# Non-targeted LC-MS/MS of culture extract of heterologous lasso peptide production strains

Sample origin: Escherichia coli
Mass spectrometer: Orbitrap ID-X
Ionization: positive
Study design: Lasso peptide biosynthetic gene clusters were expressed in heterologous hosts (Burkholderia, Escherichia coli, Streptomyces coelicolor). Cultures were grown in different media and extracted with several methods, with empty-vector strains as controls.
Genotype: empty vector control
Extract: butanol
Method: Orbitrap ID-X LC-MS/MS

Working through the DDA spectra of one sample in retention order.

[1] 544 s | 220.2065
55.934 (0.01) 80.049 (0.01)[C5H6N+] 93.057 (0.25)[C6H7N+•] 94.065 (0.16)[C6H8N+] 96.961 (0.01) 106.065 (0.08)[C7H8N+] 107.073 (0.02) 120.081 (0.01) 128.951 (0.02) 220.206 (1.00)[C15H26N+ precursor]
Assignment: Composition C15H26N+; not identified further. Class: Pyridines and derivatives. (p = 1.00)

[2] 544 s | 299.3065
57.070 (0.07)[C4H9+] 73.985 (0.05) 86.060 (1.00)[C4H8NO+] 91.055 (0.10)[C7H7+] 97.028 (0.05) 126.844 (0.05) 154.969 (0.04) 155.102 (0.04) 282.281 (0.08) 299.308 (0.12)[C18H39N2O+ precursor]
Assignment: Composition C18H39N2O+; not identified further. (p = 0.95).
Structure candidates for C18H38N2O [M+H]+, most likely first: N-dodecyl-4-(ethylamino)butanamide, CCCCCCCCCCCCNC(=O)CCCNCC: 0.11; none of these: 0.89

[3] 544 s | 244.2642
57.070 (0.07)[C4H9+] 58.065 (1.00)[C3H8N+] 62.060 (0.11)[C2H8NO+] 244.264 (0.16)[C15H34NO+ precursor]
Assignment: C15H34NO+; most likely C15H33NO as [M+H]+. No structure assigned. (p = 0.88)

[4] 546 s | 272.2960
57.070 (0.11)[C4H9+] 58.065 (0.50)[C3H8N+] 71.086 (0.07)[C5H11+] 111.045 (0.08) 156.175 (1.00)[C10H22N+] 160.170 (0.10)[C9H22NO+] 272.297 (0.25)[C17H38NO+ precursor]
Assignment: Composition C17H38NO+; not identified further. (p = 0.97)

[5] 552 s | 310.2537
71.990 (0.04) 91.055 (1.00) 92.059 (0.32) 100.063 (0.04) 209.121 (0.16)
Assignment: No annotation.

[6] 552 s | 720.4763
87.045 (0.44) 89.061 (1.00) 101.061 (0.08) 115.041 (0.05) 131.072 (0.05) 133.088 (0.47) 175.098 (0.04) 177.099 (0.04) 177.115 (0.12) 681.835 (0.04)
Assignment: No annotation.

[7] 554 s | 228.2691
57.070 (0.88)[C4H9+] 71.085 (0.22)[C5H11+] 85.101 (0.08)[C6H13+] 228.269 (1.00)[C15H34N+ precursor]
Assignment: Composition C15H34N+; not identified further. Class: Organonitrogen compounds. (p = 1.00)

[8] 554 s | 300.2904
57.070 (0.04) 58.065 (1.00)[C3H8N+] 240.269 (0.38)[C16H34N+ loss of C2H4O2] 300.290 (0.38)[C18H38NO2+ precursor]
Assignment: Composition C18H38NO2+; not identified further. (p = 1.00).
Structure candidates, most likely first: acetyloxy-dimethyl-tetradecylazanium, CCCCCCCCCCCCCC[N+](C)(C)OC(C)=O as [M]+: 0.05; 2-[dimethyl(tetradecyl)azaniumyl]acetate, CCCCCCCCCCCCCC[N+](C)(C)CC(=O)[O-] as [M+H]+: 0.05; none of these: 0.90

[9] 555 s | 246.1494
118.065 (0.31)[C8H8N+] 132.081 (0.28)[C9H10N+] 146.097 (0.22)[C10H12N+] 150.055 (0.15)[C8H8NO2+ loss of C7H12] 158.060 (0.09)[C10H8NO+ loss of C5H12O] 160.112 (0.30)[C11H14N+ loss of C4H6O2] 162.056 (0.11)[C9H8NO2+ loss of C6H12] 176.071 (0.11)[C10H10NO2+ loss of C5H10] 204.102 (0.10)[C12H14NO2+ loss of C3H6] 246.150 (1.00)[C15H20NO2+ precursor]
Assignment: C15H20NO2+; most likely C15H19NO2 as [M+H]+. No structure assigned. (p = 0.93)

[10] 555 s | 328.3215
87.044 (0.11)[C4H7O2+] 91.054 (1.00)[C7H7+] 100.957 (0.07) 101.060 (0.08)[C5H9O2+] 113.096 (0.13)[C7H13O+] 117.960 (0.07) 235.897 (0.08) 236.238 (0.23) 242.285 (0.07) 328.322 (0.20)[C20H42NO2+ precursor]
Assignment: Composition C20H42NO2+; not identified further. (p = 0.95)

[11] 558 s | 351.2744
71.085 (0.15)[C5H11+] 87.044 (0.03) 89.060 (1.00)[C4H9O2+] 133.086 (0.34)[C6H13O3+] 151.097 (0.03) 239.150 (0.06)
Assignment: C18H39O6+; most likely C18H38O6 as [M+H]+. No structure assigned. Class: Organooxygen compounds. (p = 0.99).
Structure candidates for C18H38O6 [M+H]+, most likely first: 3,6,9,12,15-Pentaoxatricosan-1-ol, CCCCCCCCOCCOCCOCCOCCOCCO: 0.50; CCCCCC(CC)OCCOCCOCCOCCOCCO: 0.04; none of these: 0.46

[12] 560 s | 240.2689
55.054 (0.07)[C4H7+] 57.070 (0.04)[C4H9+] 58.065 (1.00)[C3H8N+] 69.070 (0.04) 70.065 (0.15)[C4H8N+] 72.081 (0.05)[C4H10N+] 240.269 (0.45)[C16H34N+ precursor]
Assignment: Composition C16H34N+; not identified further. (p = 1.00)

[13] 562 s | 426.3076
71.085 (0.18)[C5H11+] 87.044 (0.29)[C4H7O2+] 89.060 (0.60)[C4H9O2+] 103.039 (1.00)[C4H7O3+] 103.075 (0.15)[C5H11O2+] 131.070 (0.16)[C6H11O3+] 133.086 (0.21)[C6H13O3+] 175.097 (0.08)[C8H15O4+] 251.150 (0.14) 297.156 (0.16)
Assignment: C20H44NO8+; most likely C20H40O8 as [M+NH4]+. No structure assigned. Class: Carboxylic acids and derivatives. (p = 0.99)

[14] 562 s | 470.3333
71.085 (0.14)[C5H11+] 87.044 (0.29)[C4H7O2+] 89.060 (0.59)[C4H9O2+] 90.063 (0.11) 103.039 (1.00)[C4H7O3+] 103.075 (0.14)[C5H11O2+] 104.042 (0.21) 133.086 (0.32)[C6H13O3+] 134.090 (0.11) 342.185 (0.09)
Assignment: C22H48NO9+; most likely C22H44O9 as [M+NH4]+. No structure assigned. Class: Carboxylic acids and derivatives. (p = 0.97)

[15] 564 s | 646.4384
87.044 (0.26)[C4H7O2+] 89.060 (0.68)[C4H9O2+] 103.039 (1.00)[C4H7O3+] 117.091 (0.08)[C6H13O2+] 131.070 (0.06)[C6H11O3+] 133.086 (0.32)[C6H13O3+] 147.066 (0.07)[C6H11O4+] 177.113 (0.11)[C8H17O4+] 207.124 (0.06) 517.281 (0.05)
Assignment: C30H64NO13+; most likely C30H60O13 as [M+NH4]+. No structure assigned. Class: Carboxylic acids and derivatives. (p = 0.99).
Structure candidates for C30H60O13 [M+NH4]+, most likely first: CCCCCCCCOCCOCCOCCOCCOCCOCCOCCOCCOCCOCCOCC(=O)O: 0.23; CCCCOCCOCCOCCOCCOCCOCCOCCOCCOCCOCCOCC(=O)OC(C)(C)C: 0.22; none of these: 0.55

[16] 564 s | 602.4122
87.044 (0.28)[C4H7O2+] 89.060 (1.00)[C4H9O2+] 103.039 (0.92)[C4H7O3+] 103.075 (0.08)[C5H11O2+] 131.070 (0.08)[C6H11O3+] 133.086 (0.46)[C6H13O3+] 147.065 (0.09)[C6H11O4+] 177.113 (0.10)[C8H17O4+] 207.122 (0.07)[C9H19O5+] 289.231 (0.05)
Assignment: C28H60NO12+; most likely C28H56O12 as [M+NH4]+. No structure assigned. Class: Carboxylic acids and derivatives. (p = 0.99).
Structure candidates for C28H56O12 [M+NH4]+, most likely first: CCCCCCCCOCCOCCOCCOCCOCCOCCOCCOCCOCCOCC(=O)O: 0.43; CCCCOCCOCCOCCOCCOCCOCCOCCOCCOCCOCC(=O)OC(C)(C)C: 0.08; none of these: 0.49

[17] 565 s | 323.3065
67.054 (0.05)[C5H7+] 71.049 (0.14)[C4H7O+] 81.070 (0.10)[C6H9+] 85.076 (1.00)[C4H9N2+] 95.085 (0.11)[C7H11+] 109.101 (0.06)[C8H13+] 206.141 (0.05) 231.149 (0.06) 239.238 (0.21)[C16H31O+ loss of C4H8N2] 323.307 (0.61)[C20H39N2O+ precursor]
Assignment: C20H39N2O+; most likely C20H38N2O as [M+H]+. No structure assigned. (p = 0.83)

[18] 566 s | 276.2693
57.070 (0.17)[C4H9+] 71.085 (0.03) 80.049 (1.00)[C5H6N+] 276.269 (0.57)[C19H34N+ precursor]
Assignment: Composition C19H34N+; not identified further. Class: Pyridines and derivatives. (p = 1.00)

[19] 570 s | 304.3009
58.065 (0.06)[C3H8N+] 91.054 (0.15)[C7H7+] 136.112 (1.00)[C9H14N+] 212.237 (0.04)[C14H30N+ loss of C7H8] 304.300 (0.88)[C21H38N+ precursor]
Assignment: Composition C21H38N+; not identified further. (p = 1.00)

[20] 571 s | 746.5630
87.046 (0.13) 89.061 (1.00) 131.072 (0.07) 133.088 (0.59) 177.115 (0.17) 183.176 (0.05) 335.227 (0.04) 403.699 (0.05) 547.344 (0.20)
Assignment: No annotation.
